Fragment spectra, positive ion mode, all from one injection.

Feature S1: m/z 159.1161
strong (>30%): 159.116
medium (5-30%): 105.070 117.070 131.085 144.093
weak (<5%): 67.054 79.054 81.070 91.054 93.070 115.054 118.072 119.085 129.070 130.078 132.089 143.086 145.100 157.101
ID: Ion formula C12H15+; adduct and structure open. (p = 1.00). tR 7.3 min.

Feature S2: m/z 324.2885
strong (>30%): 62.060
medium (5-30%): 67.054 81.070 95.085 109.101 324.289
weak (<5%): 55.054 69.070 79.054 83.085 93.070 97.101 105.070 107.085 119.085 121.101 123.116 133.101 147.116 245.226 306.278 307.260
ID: [M+H]+ of NAE 18:2, C20H37NO2. (p = 0.98). tR 7.3 min.

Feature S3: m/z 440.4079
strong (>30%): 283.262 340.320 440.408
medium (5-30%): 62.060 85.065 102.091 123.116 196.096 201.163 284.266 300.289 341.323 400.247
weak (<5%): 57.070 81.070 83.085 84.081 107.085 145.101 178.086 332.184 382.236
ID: C27H54NO3+; most likely C27H53NO3 as [M+H]+. No structure assigned. (p = 0.95). tR 7.3 min.
Structure candidates for C27H53NO3 [M+H]+, most likely first: CCCCCCCCCCCCCCCC(=O)OCCN1C(C)(C)CC(O)CC1(C)C (in silico), p=0.20; not listed, p=0.80

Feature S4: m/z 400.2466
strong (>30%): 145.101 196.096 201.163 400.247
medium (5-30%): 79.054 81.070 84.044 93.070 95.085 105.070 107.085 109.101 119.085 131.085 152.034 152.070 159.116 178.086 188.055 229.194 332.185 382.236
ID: Formula C24H33NO4, ion [M+H]+. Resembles Altersetin (CC=CC=CC1C=CC2CC(C)CCC2C1(C)C(O)=C1C(=O)C(C(C)O)N=C1O) but not peak for peak; possibly an isomer. Ambiguous: CC=CC=CC1C=CC2CC(C)CCC2C1(C)C(=O)c1c(O)[nH]c(C(C)O)c1O fits too. tR 7.3 min.

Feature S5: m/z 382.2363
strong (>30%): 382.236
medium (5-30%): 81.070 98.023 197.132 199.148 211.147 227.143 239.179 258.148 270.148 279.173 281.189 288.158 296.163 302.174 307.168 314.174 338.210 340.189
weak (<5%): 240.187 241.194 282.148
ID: Ion formula C24H32NO3+; adduct and structure open. (p = 1.00) May be an in-source fragment of S4. tR 7.4 min.

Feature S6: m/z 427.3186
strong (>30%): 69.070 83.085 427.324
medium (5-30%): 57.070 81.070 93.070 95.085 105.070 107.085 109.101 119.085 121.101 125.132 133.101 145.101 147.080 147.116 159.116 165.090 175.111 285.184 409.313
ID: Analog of Ergosterol peroxide (CC(C)C(C)C=CC(C)C1CCC2C1(C)CCC1C23C=CC2(CC(O)CCC12C)OO3); mass difference -2.0157, -H2. That gives C28H42O3 ([M+H]+). Treat the relationship as a lead only. tR 7.4 min.

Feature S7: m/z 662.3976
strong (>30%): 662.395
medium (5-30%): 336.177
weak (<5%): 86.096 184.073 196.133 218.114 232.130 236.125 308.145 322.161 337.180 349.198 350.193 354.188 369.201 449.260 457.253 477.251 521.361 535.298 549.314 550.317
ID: C33H57N3NaO9+; most likely C33H57N3O9 as [M+Na]+. No structure assigned. Class: Peptidomimetics. (p = 0.99). tR 7.4 min.
Structure candidates for C33H57N3O9 [M+Na]+, most likely first: Enniatin B, CC(C)C1OC(=O)C(C(C)C)N(C)C(=O)C(C(C)C)OC(=O)C(C(C)C)N(C)C(=O)C(C(C)C)OC(=O)C(C(C)C)N(C)C1=O, p=0.30; CCC(C)C1OC(=O)C(C(C)C)N(C)C(=O)C(C(C)C)OC(=O)C(C(C)C)N(C)C(=O)C(C(C)C)OC(=O)C(C(C)C)NC1=O, p=0.07; CCC(C)C1OC(=O)C(C(C)C)N(C)C(=O)C(C(C)C)OC(=O)C(C(C)C)NC(=O)C(C(C)C)OC(=O)C(C(C)C)N(C)C1=O, p=0.07; CCC(C)C1OC(=O)C(C(C)C)N(C)C(=O)C(C(C)C)OC(=O)C(C(C)C)N(C)C(=O)C(C(C)C)OC(=O)C(CC)N(C)C1=O (in silico), p=0.03; not listed, p=0.53

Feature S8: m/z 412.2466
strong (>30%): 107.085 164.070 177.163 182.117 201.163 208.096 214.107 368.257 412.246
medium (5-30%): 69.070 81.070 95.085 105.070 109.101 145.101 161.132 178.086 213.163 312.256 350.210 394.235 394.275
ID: Ion formula C25H34NO4+; adduct and structure open. (p = 0.98). tR 7.4 min.

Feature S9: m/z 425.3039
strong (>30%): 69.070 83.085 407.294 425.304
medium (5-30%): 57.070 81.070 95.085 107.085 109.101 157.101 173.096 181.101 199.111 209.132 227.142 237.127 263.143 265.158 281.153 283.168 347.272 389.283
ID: Ion formula C28H41O3+; adduct and structure open. (p = 0.99). tR 7.4 min.

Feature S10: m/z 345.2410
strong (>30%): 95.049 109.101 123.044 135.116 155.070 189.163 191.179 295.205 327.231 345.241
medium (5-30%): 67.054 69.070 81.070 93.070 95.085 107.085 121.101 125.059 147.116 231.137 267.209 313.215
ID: Ion formula C22H33O3+; adduct and structure open. Class: Prenol lipids. (p = 1.00). tR 7.4 min.

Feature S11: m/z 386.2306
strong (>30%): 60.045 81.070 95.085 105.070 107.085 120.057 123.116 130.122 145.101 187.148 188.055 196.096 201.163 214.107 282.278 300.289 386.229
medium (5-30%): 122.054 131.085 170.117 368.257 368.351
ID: C23H32NO4+; most likely C23H31NO4 as [M+H]+. No structure assigned. (p = 0.93). tR 7.4 min.

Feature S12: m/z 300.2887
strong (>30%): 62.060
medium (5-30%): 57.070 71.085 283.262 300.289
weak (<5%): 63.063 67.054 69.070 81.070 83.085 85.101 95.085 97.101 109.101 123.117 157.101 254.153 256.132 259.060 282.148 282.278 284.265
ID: Putatively Palmitoylethanolamide (C18H37NO2, [M+H]+): CCCCCCCCCCCCCCCC(=O)NCCO Chain isomers are possible. Compound class: Organic acids and derivatives / Carboximidic acids and derivatives. tR 7.4 min.

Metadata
Source: Alternaria
MS platform: Q Exactive
Preparation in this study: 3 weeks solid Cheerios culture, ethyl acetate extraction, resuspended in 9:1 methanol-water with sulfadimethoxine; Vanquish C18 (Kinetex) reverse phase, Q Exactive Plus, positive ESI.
Sample: method: C18 reverse phase, positive ESI, Q Exactive; extract: ethyl acetate; material: fungal culture extract; time: 3 weeks
Data set: Chemical and Genetic Fungal Diversity
